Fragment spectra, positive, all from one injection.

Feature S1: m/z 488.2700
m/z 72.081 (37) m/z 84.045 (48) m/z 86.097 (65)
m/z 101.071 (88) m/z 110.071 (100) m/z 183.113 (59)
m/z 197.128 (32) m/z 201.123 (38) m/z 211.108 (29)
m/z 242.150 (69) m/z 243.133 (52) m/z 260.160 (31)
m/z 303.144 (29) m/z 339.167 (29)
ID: Likely formula C21H37N5O8 ([M+H]+, ion C21H38N5O8+). Estimated probability 0.97. tR 1.9 min.
Fragment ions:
  339.167 C15H23N4O5+ (C6H15NO3 lost)
  303.144 C14H23O7+ (C7H15N5O lost)
  260.160 C11H22N3O4+
  243.133 C11H19N2O4+
  242.150 C11H20N3O3+
  211.108 C10H15N2O3+
  201.123 C9H17N2O3+
  197.128 C10H17N2O2+
  183.113 C9H15N2O2+
  110.071 C5H8N3+
  101.071 C4H9N2O+
  86.097 C5H12N+
  84.045 C4H6NO+
  72.081 C4H10N+

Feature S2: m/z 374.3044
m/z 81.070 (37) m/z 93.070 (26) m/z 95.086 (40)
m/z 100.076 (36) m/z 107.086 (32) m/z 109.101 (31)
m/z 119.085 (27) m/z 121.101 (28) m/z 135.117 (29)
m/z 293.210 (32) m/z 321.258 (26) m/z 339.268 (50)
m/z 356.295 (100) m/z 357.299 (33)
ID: Composition C24H40NO2+; not identified further. Class: Steroids and steroid derivatives. Estimated probability 0.97. tR 3.4 min.
Fragment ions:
  356.295 C24H38NO+ (H2O lost)
  339.268 C24H35O+ (H2O + NH3 lost)
  321.258 C24H33+ (2 H2O + NH3 lost)
  135.117 C10H15+
  121.101 C9H13+
  119.085 C9H11+
  109.101 C8H13+
  107.086 C8H11+
  100.076 C5H10NO+
  95.086 C7H11+
  93.070 C7H9+
  81.070 C6H9+

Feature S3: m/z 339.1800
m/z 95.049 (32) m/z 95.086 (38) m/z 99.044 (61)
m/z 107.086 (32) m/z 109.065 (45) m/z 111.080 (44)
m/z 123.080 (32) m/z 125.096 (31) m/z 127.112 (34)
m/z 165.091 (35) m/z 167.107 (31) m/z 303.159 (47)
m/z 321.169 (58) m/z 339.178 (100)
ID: Composition C18H27O6+; not identified further. Estimated probability 0.99. tR 2.5 min.
Fragment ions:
  339.178 C18H27O6+ (precursor)
  321.169 C18H25O5+ (H2O lost)
  303.159 C18H23O4+ (2 H2O lost)
  167.107 C10H15O2+ (C8H12O4 lost)
  165.091 C10H13O2+ (C8H14O4 lost)
  127.112 C8H15O+
  125.096 C8H13O+
  123.080 C8H11O+
  111.080 C7H11O+
  109.065 C7H9O+
  107.086 C8H11+
  99.044 C5H7O2+
  95.086 C7H11+
  95.049 C6H7O+

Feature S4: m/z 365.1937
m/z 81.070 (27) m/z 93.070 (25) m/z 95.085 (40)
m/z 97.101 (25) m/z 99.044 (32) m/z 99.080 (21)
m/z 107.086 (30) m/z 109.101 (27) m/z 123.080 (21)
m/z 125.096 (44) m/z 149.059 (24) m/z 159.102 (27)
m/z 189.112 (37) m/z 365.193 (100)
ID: Composition C18H30NaO6+; not identified further. Another ion of the same compound would help confirm this. Estimated probability 0.92. tR 3.2 min.
Fragment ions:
  365.193 C18H30NaO6+ (precursor)
  189.112 C9H17O4+ (C9H13NaO2 lost)
  159.102 C8H15O3+
  149.059 C9H9O2+
  125.096 C8H13O+
  123.080 C8H11O+
  109.101 C8H13+
  107.086 C8H11+
  99.080 C6H11O+
  99.044 C5H7O2+
  97.101 C7H13+
  95.085 C7H11+
  93.070 C7H9+
  81.070 C6H9+

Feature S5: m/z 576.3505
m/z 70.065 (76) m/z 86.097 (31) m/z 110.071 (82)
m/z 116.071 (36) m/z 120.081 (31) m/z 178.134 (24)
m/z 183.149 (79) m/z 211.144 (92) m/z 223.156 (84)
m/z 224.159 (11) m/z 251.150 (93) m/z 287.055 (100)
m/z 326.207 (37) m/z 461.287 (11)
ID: Likely formula C28H45N7O6 ([M+H]+, ion C28H46N7O6+). Class: Polypeptides. Estimated probability 0.96. tR 2.0 min.
Fragment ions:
  287.055 C15H11O6+
  223.156 C11H19N4O+
  211.144 C11H19N2O2+
  183.149 C10H19N2O+
  178.134 C10H16N3+
  120.081 C8H10N+
  116.071 C5H10NO2+
  110.071 C5H8N3+
  86.097 C5H12N+
  70.065 C4H8N+
Chance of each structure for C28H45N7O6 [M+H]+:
  CC(C)CC(NC(=O)C1CCCN1C(=O)C(CC(C)C)NC(=O)C(N)Cc1cnc[nH]1)C(=O)N1CCCC1C(=O)O, p=0.30
  CC(C)CC(N)C(=O)NC(Cc1cnc[nH]1)C(=O)N1CCCC1C(=O)NC(CC(C)C)C(=O)N1CCCC1C(=O)O (in silico), p=0.04
  other, p=0.66

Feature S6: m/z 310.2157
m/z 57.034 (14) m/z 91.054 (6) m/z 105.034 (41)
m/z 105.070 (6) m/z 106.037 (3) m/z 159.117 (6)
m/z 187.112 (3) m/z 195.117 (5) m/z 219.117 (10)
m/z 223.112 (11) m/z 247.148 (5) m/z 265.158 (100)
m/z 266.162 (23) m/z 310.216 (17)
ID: Composition C21H28NO+; not identified further. Class: Benzene and substituted derivatives. Estimated probability 1.00. tR 3.0 min.
Fragment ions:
  310.216 C21H28NO+ (precursor)
  265.158 C19H21O+ (C2H7N lost)
  247.148 C19H19+ (C2H9NO lost)
  223.112 C16H15O+ (C5H13N lost)
  195.117 C15H15+ (C6H13NO lost)
  159.117 C12H15+ (C9H13NO lost)
  105.070 C8H9+
  105.034 C7H5O+
  91.054 C7H7+
  57.034 C3H5O+

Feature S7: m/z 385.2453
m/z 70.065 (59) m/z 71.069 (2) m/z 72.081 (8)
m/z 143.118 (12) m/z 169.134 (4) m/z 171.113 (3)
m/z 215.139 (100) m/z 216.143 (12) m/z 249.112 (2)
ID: Likely formula C18H32N4O5 ([M+H]+, ion C18H33N4O5+). Class: Polypeptides. Estimated probability 0.98. tR 1.6 min.
Fragment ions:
  215.139 C10H19N2O3+ (C8H14N2O2 lost)
  143.118 C7H15N2O+
  72.081 C4H10N+
  70.065 C4H8N+
Chance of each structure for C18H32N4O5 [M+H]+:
  CCC(C)C(NC(=O)CN)C(=O)N1CCCC1C(=O)NC(C(=O)O)C(C)C (in silico), p=0.13
  CC(C)CC(NC(=O)CN)C(=O)N1CCCC1C(=O)NC(C(=O)O)C(C)C (in silico), p=0.05
  other, p=0.82

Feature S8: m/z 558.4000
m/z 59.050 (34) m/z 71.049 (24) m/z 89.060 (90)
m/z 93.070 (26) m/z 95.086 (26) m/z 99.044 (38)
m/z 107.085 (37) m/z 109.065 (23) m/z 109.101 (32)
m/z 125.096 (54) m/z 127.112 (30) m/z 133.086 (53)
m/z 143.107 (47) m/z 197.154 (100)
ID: Likely formula C30H52O8 ([M+NH4]+, ion C30H56NO8+). Class: Prenol lipids. Estimated probability 0.98. tR 3.2 min.
Fragment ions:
  197.154 C12H21O2+
  143.107 C8H15O2+
  127.112 C8H15O+
  125.096 C8H13O+
  109.101 C8H13+
  109.065 C7H9O+
  107.085 C8H11+
  99.044 C5H7O2+
  95.086 C7H11+
  93.070 C7H9+
  71.049 C4H7O+
  59.050 C3H7O+

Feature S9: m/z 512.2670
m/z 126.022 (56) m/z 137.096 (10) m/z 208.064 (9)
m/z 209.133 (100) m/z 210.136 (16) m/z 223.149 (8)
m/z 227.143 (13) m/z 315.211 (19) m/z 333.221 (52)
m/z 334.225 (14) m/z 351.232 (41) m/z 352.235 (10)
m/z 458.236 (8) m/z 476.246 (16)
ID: Composition C26H42NO7S+; not identified further. Class: Steroids and steroid derivatives. Estimated probability 0.99. tR 2.5 min.
Fragment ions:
  476.246 C26H38NO5S+ (2 H2O lost)
  458.236 C26H36NO4S+ (3 H2O lost)
  351.232 C24H31O2+ (C2H11NO5S lost)
  333.221 C24H29O+ (C2H13NO6S lost)
  315.211 C24H27+ (C2H15NO7S lost)
  227.143 C16H19O+
  223.149 C17H19+
  209.133 C16H17+
  208.064 C7H14NO4S+
  137.096 C9H13O+
  126.022 C2H8NO3S+
Chance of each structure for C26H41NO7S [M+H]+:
  CC(CCC(=O)NCCS(=O)(=O)O)C1CCC2C3C(O)CC4=CC(=O)CCC4(C)C3CC(O)C12C (in silico), p=0.08
  CC(CCC(=O)NCCS(=O)(=O)O)C1CC(=O)C2=C3CCC4CC(O)CCC4(C)C3CC(O)C21C (in silico), p=0.03
  other, p=0.89

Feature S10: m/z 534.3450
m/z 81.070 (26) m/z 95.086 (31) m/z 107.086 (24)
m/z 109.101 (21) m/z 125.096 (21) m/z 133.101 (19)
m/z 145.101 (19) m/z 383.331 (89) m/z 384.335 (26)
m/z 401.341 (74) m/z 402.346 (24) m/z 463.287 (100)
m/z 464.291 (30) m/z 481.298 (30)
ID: Likely formula C27H48O7S ([M+NH4]+, ion C27H52NO7S+). Class: Steroids and steroid derivatives. Estimated probability 0.94. tR 3.5 min.
Fragment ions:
  481.298 C27H45O5S+ (2 H2O + NH3 lost)
  463.287 C27H43O4S+ (H9NO3 lost)
  145.101 C11H13+
  133.101 C10H13+
  125.096 C8H13O+
  109.101 C8H13+
  107.086 C8H11+
  95.086 C7H11+
  81.070 C6H9+
Chance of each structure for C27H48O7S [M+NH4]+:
  CC(CCCC(C)C1CCC2C3C(O)CC4CC(O)CCC4(C)C3CC(O)C12C)COS(=O)(=O)O (in silico), p=0.13
  other, p=0.87

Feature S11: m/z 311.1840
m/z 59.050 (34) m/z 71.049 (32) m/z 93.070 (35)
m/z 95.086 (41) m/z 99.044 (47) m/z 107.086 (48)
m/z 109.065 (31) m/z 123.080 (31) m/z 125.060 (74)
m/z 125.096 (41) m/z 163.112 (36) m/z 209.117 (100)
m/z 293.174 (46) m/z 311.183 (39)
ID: Composition C17H27O5+; not identified further. Another ion of the same compound would help confirm this. Estimated probability 0.96. tR 2.4 min.
Fragment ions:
  311.183 C17H27O5+ (precursor)
  293.174 C17H25O4+ (H2O lost)
  209.117 C12H17O3+ (C5H10O2 lost)
  163.112 C11H15O+ (C6H12O4 lost)
  125.096 C8H13O+ (C9H14O4 lost)
  125.060 C7H9O2+ (C10H18O3 lost)
  123.080 C8H11O+ (C9H16O4 lost)
  109.065 C7H9O+
  107.086 C8H11+
  99.044 C5H7O2+
  95.086 C7H11+
  93.070 C7H9+
  71.049 C4H7O+
  59.050 C3H7O+

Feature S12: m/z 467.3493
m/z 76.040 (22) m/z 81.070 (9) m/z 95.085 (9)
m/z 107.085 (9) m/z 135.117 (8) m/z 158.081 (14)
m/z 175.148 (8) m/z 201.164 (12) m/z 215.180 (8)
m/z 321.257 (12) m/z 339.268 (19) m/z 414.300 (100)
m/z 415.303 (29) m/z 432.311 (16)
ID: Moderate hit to Glycoursodeoxycholic acid, CC(CCC(=O)NCC(=O)O)C1CCC2C3C(O)CC4CC(O)CCC4(C)C3CCC12C; C26H43NO5 as [M+NH4]+. The formula is firmer than the structure. Compound class: Steroids and steroid derivatives. tR 3.4 min.
Fragment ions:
  432.311 C26H42NO4+ (H2O + NH3 lost)
  414.300 C26H40NO3+ (2 H2O + NH3 lost)
  339.268 C24H35O+ (C2H12N2O4 lost)
  321.257 C24H33+ (C2H14N2O5 lost)
  215.180 C16H23+
  201.164 C15H21+
  175.148 C13H19+
  158.081 C7H12NO3+
  81.070 C6H9+
  76.040 C2H6NO2+

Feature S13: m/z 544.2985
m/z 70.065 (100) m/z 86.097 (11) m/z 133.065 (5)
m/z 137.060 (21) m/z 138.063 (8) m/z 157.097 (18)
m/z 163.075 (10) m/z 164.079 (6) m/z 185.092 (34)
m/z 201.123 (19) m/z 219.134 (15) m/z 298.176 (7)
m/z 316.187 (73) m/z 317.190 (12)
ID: Likely formula C24H41N5O9 ([M+H]+, ion C24H42N5O9+). Estimated probability 0.94. tR 2.2 min.
Fragment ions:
  316.187 C14H26N3O5+
  298.176 C14H24N3O4+
  219.134 C9H19N2O4+
  201.123 C9H17N2O3+
  185.092 C8H13N2O3+
  163.075 C10H11O2+
  157.097 C7H13N2O2+
  137.060 C8H9O2+
  133.065 C9H9O+
  86.097 C5H12N+
  70.065 C4H8N+

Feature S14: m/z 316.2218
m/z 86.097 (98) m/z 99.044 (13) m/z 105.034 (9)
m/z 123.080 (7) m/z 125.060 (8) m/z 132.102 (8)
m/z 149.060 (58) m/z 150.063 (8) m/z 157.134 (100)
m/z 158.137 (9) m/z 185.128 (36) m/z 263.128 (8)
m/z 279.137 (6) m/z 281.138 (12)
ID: Likely formula C15H29N3O4 ([M+H]+, ion C15H30N3O4+). Estimated probability 0.94. tR 2.0 min.
Fragment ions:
  185.128 C9H17N2O2+ (C6H13NO2 lost)
  157.134 C8H17N2O+ (C7H13NO3 lost)
  149.060 C9H9O2+ (C6H21N3O2 lost)
  132.102 C6H14NO2+ (C9H16N2O2 lost)
  125.060 C7H9O2+ (C8H21N3O2 lost)
  123.080 C8H11O+ (C7H19N3O3 lost)
  105.034 C7H5O+
  99.044 C5H7O2+
  86.097 C5H12N+
Chance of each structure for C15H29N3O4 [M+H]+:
  Ala-Leu-Leu, CC(C)CC(NC(=O)C(CC(C)C)NC(=O)C(C)N)C(=O)O, p=0.07
  Ala-Ile-Leu, CCC(C)C(NC(=O)C(C)N)C(=O)NC(CC(C)C)C(=O)O, p=0.04
  Ala-Ile-Ile, CCC(C)C(NC(=O)C(NC(=O)C(C)N)C(C)CC)C(=O)O, p=0.04
  Ala-Leu-Ile, CCC(C)C(NC(=O)C(CC(C)C)NC(=O)C(C)N)C(=O)O, p=0.04
  other, p=0.81

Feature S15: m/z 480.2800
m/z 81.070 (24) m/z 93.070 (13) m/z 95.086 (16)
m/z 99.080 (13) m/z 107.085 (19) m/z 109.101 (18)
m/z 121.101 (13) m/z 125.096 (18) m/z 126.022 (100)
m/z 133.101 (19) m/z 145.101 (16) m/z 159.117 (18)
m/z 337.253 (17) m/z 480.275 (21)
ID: Best ion formula, uncertain: C26H42NO5S+. Class: Steroids and steroid derivatives. Estimated probability 0.56. tR 2.9 min.
Fragment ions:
  480.275 C26H42NO5S+ (precursor)
  337.253 C24H33O+ (C2H9NO4S lost)
  159.117 C12H15+
  145.101 C11H13+
  133.101 C10H13+
  126.022 C2H8NO3S+
  125.096 C8H13O+
  121.101 C9H13+
  109.101 C8H13+
  107.085 C8H11+
  99.080 C6H11O+
  95.086 C7H11+
  93.070 C7H9+
  81.070 C6H9+

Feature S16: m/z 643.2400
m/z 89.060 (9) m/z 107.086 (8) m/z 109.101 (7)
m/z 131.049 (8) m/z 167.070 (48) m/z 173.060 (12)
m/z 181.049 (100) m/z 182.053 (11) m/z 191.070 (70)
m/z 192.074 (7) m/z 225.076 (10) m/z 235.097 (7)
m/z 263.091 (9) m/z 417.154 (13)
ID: Likely formula C33H38O13 ([M+H]+, ion C33H39O13+). Class: Furanoid lignans. Estimated probability 0.86. tR 2.9 min.
Fragment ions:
  417.154 C22H25O8+
  263.091 C14H15O5+
  235.097 C13H15O4+
  225.076 C11H13O5+
  191.070 C11H11O3+
  181.049 C9H9O4+
  173.060 C11H9O2+
  167.070 C9H11O3+
  131.049 C9H7O+
  109.101 C8H13+
  107.086 C8H11+
  89.060 C4H9O2+

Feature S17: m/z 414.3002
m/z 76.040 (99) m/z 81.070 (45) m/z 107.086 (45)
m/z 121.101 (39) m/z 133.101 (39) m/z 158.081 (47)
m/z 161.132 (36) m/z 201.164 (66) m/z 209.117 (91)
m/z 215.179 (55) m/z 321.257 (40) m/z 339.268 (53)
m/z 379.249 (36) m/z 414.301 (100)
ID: Composition C26H40NO3+; not identified further. Class: Steroids and steroid derivatives. Possibly formed in the source. Estimated probability 1.00. Co-elutes with S12, which gives this ion as a fragment: possibly formed in the source. tR 3.4 min.
Fragment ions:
  414.301 C26H40NO3+ (precursor)
  339.268 C24H35O+ (C2H5NO2 lost)
  321.257 C24H33+ (C2H7NO3 lost)
  215.179 C16H23+ (C10H17NO3 lost)
  209.117 C12H17O3+
  201.164 C15H21+
  161.132 C12H17+
  158.081 C7H12NO3+
  133.101 C10H13+
  121.101 C9H13+
  107.086 C8H11+
  81.070 C6H9+
  76.040 C2H6NO2+

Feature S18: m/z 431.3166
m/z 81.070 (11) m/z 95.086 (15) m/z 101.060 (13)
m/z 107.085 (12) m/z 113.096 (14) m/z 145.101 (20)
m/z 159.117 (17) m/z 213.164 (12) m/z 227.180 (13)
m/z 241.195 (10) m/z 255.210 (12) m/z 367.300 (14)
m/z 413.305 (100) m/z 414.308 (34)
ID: Composition C27H43O4+; not identified further. Class: Steroids and steroid derivatives. Estimated probability 1.00. tR 3.5 min.
Fragment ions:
  413.305 C27H41O3+ (H2O lost)
  367.300 C26H39O+ (CH2O2 + H2O lost)
  255.210 C19H27+ (C8H16O4 lost)
  241.195 C18H25+ (C9H18O4 lost)
  227.180 C17H23+
  213.164 C16H21+
  159.117 C12H15+
  145.101 C11H13+
  113.096 C7H13O+
  107.085 C8H11+
  101.060 C5H9O2+
  95.086 C7H11+
  81.070 C6H9+

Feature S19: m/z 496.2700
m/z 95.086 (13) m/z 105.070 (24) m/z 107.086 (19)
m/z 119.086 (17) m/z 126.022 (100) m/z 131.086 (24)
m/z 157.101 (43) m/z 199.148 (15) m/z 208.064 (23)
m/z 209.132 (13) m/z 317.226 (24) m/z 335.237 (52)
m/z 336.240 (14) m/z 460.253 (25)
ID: Composition C26H42NO6S+; not identified further. Class: Steroids and steroid derivatives. Estimated probability 1.00. tR 2.7 min.
Fragment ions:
  460.253 C26H38NO4S+ (2 H2O lost)
  335.237 C24H31O+ (C2H11NO5S lost)
  317.226 C24H29+ (C2H13NO6S lost)
  209.132 C16H17+
  208.064 C7H14NO4S+
  199.148 C15H19+
  157.101 C12H13+
  131.086 C10H11+
  126.022 C2H8NO3S+
  119.086 C9H11+
  107.086 C8H11+
  105.070 C8H9+
  95.086 C7H11+

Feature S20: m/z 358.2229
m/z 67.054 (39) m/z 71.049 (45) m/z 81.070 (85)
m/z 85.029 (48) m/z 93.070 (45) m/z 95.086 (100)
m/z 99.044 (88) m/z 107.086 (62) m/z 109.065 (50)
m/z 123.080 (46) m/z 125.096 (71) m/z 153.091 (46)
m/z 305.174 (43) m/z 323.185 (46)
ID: Likely formula C18H28O6 ([M+NH4]+, ion C18H32NO6+). Estimated probability 0.95. tR 2.9 min.
Fragment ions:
  323.185 C18H27O5+ (H2O + NH3 lost)
  305.174 C18H25O4+ (2 H2O + NH3 lost)
  153.091 C9H13O2+
  125.096 C8H13O+
  123.080 C8H11O+
  109.065 C7H9O+
  107.086 C8H11+
  99.044 C5H7O2+
  95.086 C7H11+
  93.070 C7H9+
  85.029 C4H5O2+
  81.070 C6H9+
  71.049 C4H7O+
  67.054 C5H7+

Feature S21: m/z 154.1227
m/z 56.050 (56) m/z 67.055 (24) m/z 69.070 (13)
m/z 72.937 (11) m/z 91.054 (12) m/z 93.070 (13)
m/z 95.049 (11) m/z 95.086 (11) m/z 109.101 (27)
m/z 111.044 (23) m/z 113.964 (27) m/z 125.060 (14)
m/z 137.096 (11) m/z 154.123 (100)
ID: Composition C9H16NO+; not identified further. Estimated probability 1.00. tR 2.0 min.
Fragment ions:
  154.123 C9H16NO+ (precursor)
  137.096 C9H13O+ (NH3 lost)
  109.101 C8H13+ (CH3NO lost)
  95.086 C7H11+ (C2H5NO lost)
  95.049 C6H7O+ (C3H9N lost)
  93.070 C7H9+ (C2H7NO lost)
  91.054 C7H7+ (C2H9NO lost)
  69.070 C5H9+ (C4H7NO lost)
  67.055 C5H7+ (C4H9NO lost)
  56.050 C3H6N+ (C6H10O lost)

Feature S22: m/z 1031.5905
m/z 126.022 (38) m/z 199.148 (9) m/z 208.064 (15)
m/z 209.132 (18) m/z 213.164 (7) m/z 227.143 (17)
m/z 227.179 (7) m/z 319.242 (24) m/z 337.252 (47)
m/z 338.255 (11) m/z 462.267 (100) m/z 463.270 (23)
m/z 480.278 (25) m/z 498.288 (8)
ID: Composition C52H91N2O14S2+; not identified further. Class: Steroids and steroid derivatives. Estimated probability 1.00. tR 2.8 min.
Fragment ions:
  227.179 C17H23+
  227.143 C16H19O+
  213.164 C16H21+
  208.064 C7H14NO4S+
  199.148 C15H19+
  126.022 C2H8NO3S+
Chance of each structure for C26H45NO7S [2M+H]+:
  taurohyocholic acid, CC(CCC(=O)NCCS(=O)(=O)O)C1CCC2C3C(O)C(O)C4CC(O)CCC4(C)C3CCC12C, p=0.30
  other, p=0.70

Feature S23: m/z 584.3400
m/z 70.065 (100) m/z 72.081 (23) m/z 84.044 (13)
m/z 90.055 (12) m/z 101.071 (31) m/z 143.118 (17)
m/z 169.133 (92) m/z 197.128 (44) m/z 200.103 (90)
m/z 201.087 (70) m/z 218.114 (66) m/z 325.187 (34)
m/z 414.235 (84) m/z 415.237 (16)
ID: Likely formula C26H45N7O8 ([M+H]+, ion C26H46N7O8+). Estimated probability 0.99. tR 1.6 min.
Fragment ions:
  414.235 C18H32N5O6+ (C8H14N2O2 lost)
  201.087 C8H13N2O4+
  200.103 C8H14N3O3+
  197.128 C10H17N2O2+
  169.133 C9H17N2O+
  143.118 C7H15N2O+
  101.071 C4H9N2O+
  90.055 C3H8NO2+
  84.044 C4H6NO+
  72.081 C4H10N+
  70.065 C4H8N+

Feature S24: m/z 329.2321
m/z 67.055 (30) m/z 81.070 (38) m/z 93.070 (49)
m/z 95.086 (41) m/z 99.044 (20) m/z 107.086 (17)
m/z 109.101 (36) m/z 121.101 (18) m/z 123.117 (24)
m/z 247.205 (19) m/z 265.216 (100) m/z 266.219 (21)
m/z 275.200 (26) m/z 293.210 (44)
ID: Level 3: related to the [M+H]+ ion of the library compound, O=C(O)CCCCCCCCCCC(=O)CCCCC(=O)O, with +CH2 (+14.0157 Da). So [M+H]+ of C18H32O5. The scaffold is a hypothesis. tR 3.5 min.
Fragment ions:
  293.210 C18H29O3+ (2 H2O lost)
  275.200 C18H27O2+ (3 H2O lost)
  265.216 C17H29O2+ (CH2O2 + H2O lost)
  247.205 C17H27O+ (CH6O4 lost)
  123.117 C9H15+
  121.101 C9H13+
  109.101 C8H13+
  107.086 C8H11+
  95.086 C7H11+
  93.070 C7H9+
  81.070 C6H9+
  67.055 C5H7+

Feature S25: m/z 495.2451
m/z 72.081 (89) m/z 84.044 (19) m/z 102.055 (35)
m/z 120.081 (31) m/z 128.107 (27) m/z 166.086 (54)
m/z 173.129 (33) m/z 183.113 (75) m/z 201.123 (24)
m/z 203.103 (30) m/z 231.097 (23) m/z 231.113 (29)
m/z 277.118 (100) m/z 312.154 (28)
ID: Likely formula C23H34N4O8 ([M+H]+, ion C23H35N4O8+). Estimated probability 0.97. tR 1.8 min.
Fragment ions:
  312.154 C14H22N3O5+ (C9H13NO3 lost)
  277.118 C14H17N2O4+
  231.113 C13H15N2O2+
  231.097 C9H15N2O5+
  203.103 C8H15N2O4+
  201.123 C9H17N2O3+
  183.113 C9H15N2O2+
  173.129 C8H17N2O2+
  166.086 C9H12NO2+
  128.107 C7H14NO+
  120.081 C8H10N+
  102.055 C4H8NO2+
  84.044 C4H6NO+
  72.081 C4H10N+
Chance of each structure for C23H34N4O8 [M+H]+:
  CC(C)C(N)C(=O)NC(C(=O)NC(CCC(=O)O)C(=O)NC(Cc1ccccc1)C(=O)O)C(C)O (in silico), p=0.19
  other, p=0.81

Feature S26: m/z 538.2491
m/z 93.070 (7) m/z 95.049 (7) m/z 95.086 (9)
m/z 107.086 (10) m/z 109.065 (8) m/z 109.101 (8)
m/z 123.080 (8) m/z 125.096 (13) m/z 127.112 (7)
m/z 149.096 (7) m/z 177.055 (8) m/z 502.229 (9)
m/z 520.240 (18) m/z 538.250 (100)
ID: Best ion formula, uncertain: C23H40NO13+. Estimated probability 0.60. tR 3.1 min.
Fragment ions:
  538.250 C23H40NO13+ (precursor)
  520.240 C23H38NO12+ (H2O lost)
  502.229 C23H36NO11+ (2 H2O lost)
  177.055 C10H9O3+
  149.096 C10H13O+
  127.112 C8H15O+
  125.096 C8H13O+
  123.080 C8H11O+
  109.101 C8H13+
  109.065 C7H9O+
  107.086 C8H11+
  95.086 C7H11+
  95.049 C6H7O+
  93.070 C7H9+

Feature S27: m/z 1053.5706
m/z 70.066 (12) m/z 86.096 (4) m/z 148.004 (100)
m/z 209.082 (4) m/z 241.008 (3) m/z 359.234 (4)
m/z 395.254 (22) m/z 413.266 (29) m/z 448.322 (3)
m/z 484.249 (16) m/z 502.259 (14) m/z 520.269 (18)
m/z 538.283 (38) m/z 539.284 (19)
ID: Composition C52H90N2NaO14S2+; not identified further. Class: Steroids and steroid derivatives. Estimated probability 1.00. tR 2.8 min.
Fragment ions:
  148.004 C2H7NNaO3S+
  86.096 C5H12N+
  70.066 C4H8N+
Chance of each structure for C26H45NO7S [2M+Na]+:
  Taurocholic acid, CC(CCC(=O)NCCS(=O)(=O)O)C1CCC2C3C(O)CC4CC(O)CCC4(C)C3CC(O)C12C, p=0.30
  taurohyocholic acid, CC(CCC(=O)NCCS(=O)(=O)O)C1CCC2C3C(O)C(O)C4CC(O)CCC4(C)C3CCC12C, p=0.10
  CC(CCC(=O)NCCS(=O)(=O)O)C1CCC2C3(O)CCC4CC(O)CCC4(C)C3CC(O)C12C, p=0.04
  other, p=0.56

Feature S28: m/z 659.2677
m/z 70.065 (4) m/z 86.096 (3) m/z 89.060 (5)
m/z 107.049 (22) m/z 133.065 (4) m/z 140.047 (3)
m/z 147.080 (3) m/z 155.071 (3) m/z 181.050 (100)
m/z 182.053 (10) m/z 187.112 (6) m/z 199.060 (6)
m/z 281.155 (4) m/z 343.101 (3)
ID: Composition C34H43O13+; not identified further. Estimated probability 0.91. tR 2.6 min.
Fragment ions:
  199.060 C9H11O5+
  187.112 C13H15O+
  181.050 C9H9O4+
  107.049 C7H7O+
  89.060 C4H9O2+

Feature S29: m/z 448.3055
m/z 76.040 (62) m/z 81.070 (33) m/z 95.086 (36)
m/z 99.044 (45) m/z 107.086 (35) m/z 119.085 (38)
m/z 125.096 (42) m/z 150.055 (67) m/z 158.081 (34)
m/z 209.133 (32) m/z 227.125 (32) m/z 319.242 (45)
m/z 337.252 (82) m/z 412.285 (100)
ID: Composition C26H42NO5+; not identified further. Class: Steroids and steroid derivatives. Estimated probability 1.00. tR 3.0 min.
Fragment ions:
  412.285 C26H38NO3+ (2 H2O lost)
  337.252 C24H33O+ (C2H9NO4 lost)
  319.242 C24H31+ (C2H11NO5 lost)
  209.133 C16H17+
  158.081 C7H12NO3+
  150.055 C8H8NO2+
  125.096 C8H13O+
  119.085 C9H11+
  107.086 C8H11+
  99.044 C5H7O2+
  95.086 C7H11+
  81.070 C6H9+
  76.040 C2H6NO2+

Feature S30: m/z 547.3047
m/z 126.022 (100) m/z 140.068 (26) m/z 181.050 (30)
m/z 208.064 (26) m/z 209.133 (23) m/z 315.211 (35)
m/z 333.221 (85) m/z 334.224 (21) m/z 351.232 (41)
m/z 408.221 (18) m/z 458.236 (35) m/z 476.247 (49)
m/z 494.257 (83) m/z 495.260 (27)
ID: Likely formula C26H43NO8S ([M+NH4]+, ion C26H47N2O8S+). Class: Steroids and steroid derivatives. Estimated probability 0.96. tR 2.3 min.
Fragment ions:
  494.257 C26H40NO6S+ (2 H2O + NH3 lost)
  476.247 C26H38NO5S+ (H9NO3 lost)
  458.236 C26H36NO4S+ (H11NO4 lost)
  315.211 C16H31N2O2S+
  208.064 C7H14NO4S+
  181.050 C9H9O4+
  126.022 C2H8NO3S+
Chance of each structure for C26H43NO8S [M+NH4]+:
  CC(C=CC(=O)NCCS(=O)(=O)O)C1CCC2C3C(O)C(O)C4CC(O)CCC4(C)C3CC(O)C12C, p=0.22
  other, p=0.78

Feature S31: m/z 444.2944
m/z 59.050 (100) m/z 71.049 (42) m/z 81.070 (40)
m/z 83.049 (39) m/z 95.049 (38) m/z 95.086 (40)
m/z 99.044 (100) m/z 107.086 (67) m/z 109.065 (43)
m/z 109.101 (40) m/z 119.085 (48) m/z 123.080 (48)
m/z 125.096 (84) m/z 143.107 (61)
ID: Likely formula C23H38O7 ([M+NH4]+, ion C23H42NO7+). Estimated probability 0.93. tR 3.0 min.
Fragment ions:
  143.107 C8H15O2+
  125.096 C8H13O+
  123.080 C8H11O+
  119.085 C9H11+
  109.101 C8H13+
  109.065 C7H9O+
  107.086 C8H11+
  99.044 C5H7O2+
  95.086 C7H11+
  95.049 C6H7O+
  83.049 C5H7O+
  81.070 C6H9+
  71.049 C4H7O+
  59.050 C3H7O+

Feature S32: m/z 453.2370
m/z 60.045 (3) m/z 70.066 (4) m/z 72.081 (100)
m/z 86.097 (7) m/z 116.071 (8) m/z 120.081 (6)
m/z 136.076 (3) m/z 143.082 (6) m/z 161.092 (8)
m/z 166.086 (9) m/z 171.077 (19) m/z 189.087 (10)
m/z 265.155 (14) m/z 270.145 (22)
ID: Likely formula C21H32N4O7 ([M+H]+, ion C21H33N4O7+). Estimated probability 0.99. tR 1.9 min.
Fragment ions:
  270.145 C12H20N3O4+ (C9H13NO3 lost)
  265.155 C14H21N2O3+ (C7H12N2O4 lost)
  189.087 C7H13N2O4+
  171.077 C7H11N2O3+
  166.086 C9H12NO2+
  161.092 C6H13N2O3+
  143.082 C6H11N2O2+
  120.081 C8H10N+
  116.071 C5H10NO2+
  86.097 C5H12N+
  72.081 C4H10N+
  70.066 C4H8N+
Chance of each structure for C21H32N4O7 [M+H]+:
  CC(C)C(NC(=O)C(NC(=O)C(N)CO)C(C)O)C(=O)NC(Cc1ccccc1)C(=O)O (in silico), p=0.20
  other, p=0.80

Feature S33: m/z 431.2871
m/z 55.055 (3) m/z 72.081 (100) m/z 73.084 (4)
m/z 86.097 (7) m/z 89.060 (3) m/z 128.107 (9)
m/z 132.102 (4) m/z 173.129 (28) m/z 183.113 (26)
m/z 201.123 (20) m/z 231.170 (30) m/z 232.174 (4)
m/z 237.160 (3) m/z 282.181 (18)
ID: Likely formula C20H38N4O6 ([M+H]+, ion C20H39N4O6+). Estimated probability 0.93. tR 2.0 min.
Fragment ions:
  282.181 C14H24N3O3+ (C6H15NO3 lost)
  231.170 C11H23N2O3+
  201.123 C9H17N2O3+
  183.113 C9H15N2O2+
  173.129 C8H17N2O2+
  132.102 C6H14NO2+
  128.107 C7H14NO+
  86.097 C5H12N+
  72.081 C4H10N+

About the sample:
Source: Homo sapiens
MS platform: Q Exactive
Study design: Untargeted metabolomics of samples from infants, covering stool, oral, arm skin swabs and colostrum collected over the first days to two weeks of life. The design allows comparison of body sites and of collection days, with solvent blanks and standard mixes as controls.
Run details: extract: ethanol-water (9:1); time: day 3; method: C18 reverse phase, positive ESI, Q Exactive; material: oral cavity swab
